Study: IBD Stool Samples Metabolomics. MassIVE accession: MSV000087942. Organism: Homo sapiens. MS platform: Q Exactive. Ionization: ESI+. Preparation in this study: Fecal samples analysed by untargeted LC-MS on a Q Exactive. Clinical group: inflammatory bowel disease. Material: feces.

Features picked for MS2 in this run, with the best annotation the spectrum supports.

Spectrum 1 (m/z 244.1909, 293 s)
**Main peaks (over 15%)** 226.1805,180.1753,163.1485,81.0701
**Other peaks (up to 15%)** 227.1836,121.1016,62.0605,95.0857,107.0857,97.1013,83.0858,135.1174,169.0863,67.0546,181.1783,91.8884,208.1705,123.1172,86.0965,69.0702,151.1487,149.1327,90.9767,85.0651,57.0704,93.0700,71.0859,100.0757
Likely formula C13H25NO3 ([M+H]+, ion C13H26NO3+). Likely class: Fatty Acyls.
Candidates for C13H25NO3 [M+H]+, with the chance of each: 13-amino-13-oxotridecanoic acid, NC(=O)CCCCCCCCCCCC(=O)O (in silico), p=0.21; something else, p=0.79
Annotated peaks: m/z 57.0704 C4H9+ (loss of C9H17NO3); m/z 62.0605 C2H8NO+ (loss of C11H18O2); m/z 67.0546 C5H7+ (loss of C8H19NO3); m/z 69.0702 C5H9+ (loss of C8H17NO3); m/z 71.0859 C5H11+ (loss of C8H15NO3); m/z 81.0701 C6H9+ (loss of C7H17NO3); m/z 83.0858 C6H11+ (loss of C7H15NO3); m/z 85.0651 C5H9O+ (loss of C8H17NO2); m/z 86.0965 C5H12N+ (loss of C8H14O3); m/z 93.0700 C7H9+ (loss of C6H17NO3); m/z 95.0857 C7H11+ (loss of C6H15NO3); m/z 97.1013 C7H13+ (loss of C6H13NO3); m/z 100.0757 C5H10NO+ (loss of C8H16O2); m/z 107.0857 C8H11+ (loss of C5H15NO3); m/z 121.1016 C9H13+ (loss of C4H13NO3); m/z 123.1172 C9H15+ (loss of C4H11NO3); m/z 135.1174 C10H15+ (loss of C3H11NO3); m/z 149.1327 C11H17+ (loss of C2H9NO3); m/z 151.1487 C11H19+ (loss of C2H7NO3); m/z 163.1485 C12H19+ (loss of CH7NO3); m/z 180.1753 C12H22N+ (loss of CH2O2 + H2O); m/z 208.1705 C13H22NO+ (loss of 2 H2O); m/z 226.1805 C13H24NO2+ (loss of H2O)

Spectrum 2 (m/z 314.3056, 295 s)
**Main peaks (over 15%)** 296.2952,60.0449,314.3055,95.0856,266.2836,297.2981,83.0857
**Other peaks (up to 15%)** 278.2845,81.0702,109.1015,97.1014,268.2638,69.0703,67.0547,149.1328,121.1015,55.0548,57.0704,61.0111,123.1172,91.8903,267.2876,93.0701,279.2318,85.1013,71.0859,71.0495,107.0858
Likely formula C19H39NO2 ([M+H]+, ion C19H40NO2+).
Annotated peaks: m/z 55.0548 C4H7+; m/z 57.0704 C4H9+; m/z 60.0449 C2H6NO+; m/z 67.0547 C5H7+; m/z 69.0703 C5H9+; m/z 71.0495 C4H7O+; m/z 71.0859 C5H11+; m/z 81.0702 C6H9+; m/z 83.0857 C6H11+; m/z 85.1013 C6H13+; m/z 93.0701 C7H9+; m/z 95.0856 C7H11+; m/z 97.1014 C7H13+; m/z 109.1015 C8H13+; m/z 121.1015 C9H13+ (loss of C10H27NO2); m/z 123.1172 C9H15+ (loss of C10H25NO2); m/z 149.1328 C11H17+ (loss of C8H23NO2); m/z 268.2638 C17H34NO+ (loss of C2H6O); m/z 278.2845 C19H36N+ (loss of 2 H2O); m/z 296.2952 C19H38NO+ (loss of H2O); m/z 314.3055 C19H40NO2+ (precursor)

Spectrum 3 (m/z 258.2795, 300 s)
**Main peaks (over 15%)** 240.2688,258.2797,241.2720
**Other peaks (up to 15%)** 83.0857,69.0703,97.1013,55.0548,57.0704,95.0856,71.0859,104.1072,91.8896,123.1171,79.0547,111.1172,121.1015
Likely formula C16H35NO ([M+H]+, ion C16H36NO+).
Candidates for C16H35NO [M+H]+, with the chance of each: 1-aminohexadecan-2-ol, CCCCCCCCCCCCCCC(O)CN, p=0.22; CCCCCCCCCCCCC(O)CCCN (in silico), p=0.03; something else, p=0.75
Annotated peaks: m/z 55.0548 C4H7+; m/z 57.0704 C4H9+; m/z 69.0703 C5H9+ (loss of C11H27NO); m/z 71.0859 C5H11+ (loss of C11H25NO); m/z 83.0857 C6H11+ (loss of C10H25NO); m/z 95.0856 C7H11+ (loss of C9H25NO); m/z 97.1013 C7H13+ (loss of C9H23NO); m/z 104.1072 C5H14NO+ (loss of C11H22); m/z 240.2688 C16H34N+ (loss of H2O); m/z 258.2797 C16H36NO+ (precursor)

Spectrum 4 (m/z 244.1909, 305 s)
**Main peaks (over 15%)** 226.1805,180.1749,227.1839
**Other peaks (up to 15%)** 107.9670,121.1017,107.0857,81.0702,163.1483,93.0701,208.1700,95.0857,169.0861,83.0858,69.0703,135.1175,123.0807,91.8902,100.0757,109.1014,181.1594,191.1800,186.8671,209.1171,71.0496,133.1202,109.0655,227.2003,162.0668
The ion is C13H26NO3+.
Annotated peaks: m/z 69.0703 C5H9+ (loss of C8H17NO3); m/z 71.0496 C4H7O+ (loss of C9H19NO2); m/z 81.0702 C6H9+ (loss of C7H17NO3); m/z 83.0858 C6H11+ (loss of C7H15NO3); m/z 93.0701 C7H9+ (loss of C6H17NO3); m/z 95.0857 C7H11+ (loss of C6H15NO3); m/z 100.0757 C5H10NO+ (loss of C8H16O2); m/z 107.0857 C8H11+ (loss of C5H15NO3); m/z 109.0655 C7H9O+ (loss of C6H17NO2); m/z 109.1014 C8H13+ (loss of C5H13NO3); m/z 121.1017 C9H13+ (loss of C4H13NO3); m/z 123.0807 C8H11O+ (loss of C5H15NO2); m/z 135.1175 C10H15+ (loss of C3H11NO3); m/z 163.1483 C12H19+ (loss of CH7NO3); m/z 180.1749 C12H22N+ (loss of CH2O2 + H2O); m/z 181.1594 C12H21O+ (loss of CH5NO2); m/z 208.1700 C13H22NO+ (loss of 2 H2O); m/z 226.1805 C13H24NO2+ (loss of H2O)

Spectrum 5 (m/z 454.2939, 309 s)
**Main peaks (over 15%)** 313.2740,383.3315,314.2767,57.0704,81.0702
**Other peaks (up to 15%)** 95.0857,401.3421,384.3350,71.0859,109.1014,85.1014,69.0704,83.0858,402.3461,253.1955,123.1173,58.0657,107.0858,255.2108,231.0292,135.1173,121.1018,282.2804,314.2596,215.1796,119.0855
Lipid: LPE 16:0 (C21H44NO7P, [M+H]+).
Annotated peaks: m/z 57.0704 C4H9+; m/z 58.0657 C3H8N+; m/z 69.0704 C5H9+; m/z 71.0859 C5H11+; m/z 81.0702 C6H9+; m/z 83.0858 C6H11+; m/z 85.1014 C6H13+; m/z 95.0857 C7H11+; m/z 107.0858 C8H11+; m/z 109.1014 C8H13+; m/z 123.1173 C9H15+; m/z 255.2108 C19H27+ (loss of C2H18NO7P); m/z 313.2740 C19H37O3+ (loss of C2H8NO4P)

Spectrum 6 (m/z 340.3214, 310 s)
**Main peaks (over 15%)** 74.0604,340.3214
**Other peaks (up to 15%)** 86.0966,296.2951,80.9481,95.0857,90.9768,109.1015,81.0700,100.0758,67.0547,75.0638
The ion is C21H42NO2+.
Annotated peaks: m/z 67.0547 C5H7+; m/z 74.0604 C3H8NO+; m/z 81.0700 C6H9+; m/z 86.0966 C5H12N+; m/z 95.0857 C7H11+; m/z 100.0758 C5H10NO+; m/z 109.1015 C8H13+; m/z 296.2951 C19H38NO+ (loss of C2H4O); m/z 340.3214 C21H42NO2+ (precursor)

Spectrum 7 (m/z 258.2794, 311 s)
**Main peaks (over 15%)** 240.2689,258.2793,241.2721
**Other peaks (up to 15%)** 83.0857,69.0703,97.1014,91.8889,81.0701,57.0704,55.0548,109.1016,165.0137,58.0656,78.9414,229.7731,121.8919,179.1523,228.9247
Likely formula C16H35NO ([M+H]+, ion C16H36NO+).
Candidates for C16H35NO [M+H]+, with the chance of each: 1-aminohexadecan-2-ol, CCCCCCCCCCCCCCC(O)CN, p=0.22; CCCCCCCCCCCCC(O)CCCN (in silico), p=0.03; something else, p=0.75
Annotated peaks: m/z 55.0548 C4H7+; m/z 57.0704 C4H9+; m/z 58.0656 C3H8N+; m/z 69.0703 C5H9+ (loss of C11H27NO); m/z 81.0701 C6H9+ (loss of C10H27NO); m/z 83.0857 C6H11+ (loss of C10H25NO); m/z 97.1014 C7H13+ (loss of C9H23NO); m/z 109.1016 C8H13+ (loss of C8H23NO); m/z 240.2689 C16H34N+ (loss of H2O); m/z 258.2793 C16H36NO+ (precursor)

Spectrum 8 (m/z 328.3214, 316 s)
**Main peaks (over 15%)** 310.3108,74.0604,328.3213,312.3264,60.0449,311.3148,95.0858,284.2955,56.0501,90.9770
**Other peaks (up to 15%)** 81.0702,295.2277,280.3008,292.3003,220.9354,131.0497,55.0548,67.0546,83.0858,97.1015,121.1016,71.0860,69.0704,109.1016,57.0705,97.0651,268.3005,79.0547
Likely formula C20H41NO2 ([M+H]+, ion C20H42NO2+).
Annotated peaks: m/z 55.0548 C4H7+; m/z 56.0501 C3H6N+; m/z 57.0705 C4H9+; m/z 60.0449 C2H6NO+; m/z 67.0546 C5H7+; m/z 69.0704 C5H9+; m/z 71.0860 C5H11+; m/z 74.0604 C3H8NO+; m/z 79.0547 C6H7+; m/z 81.0702 C6H9+; m/z 83.0858 C6H11+; m/z 95.0858 C7H11+; m/z 97.0651 C6H9O+; m/z 97.1015 C7H13+; m/z 109.1016 C8H13+; m/z 121.1016 C9H13+; m/z 268.3005 C18H38N+ (loss of C2H4O2); m/z 280.3008 C19H38N+ (loss of CH4O2); m/z 284.2955 C18H38NO+ (loss of C2H4O); m/z 292.3003 C20H38N+ (loss of 2 H2O); m/z 310.3108 C20H40NO+ (loss of H2O); m/z 328.3213 C20H42NO2+ (precursor)
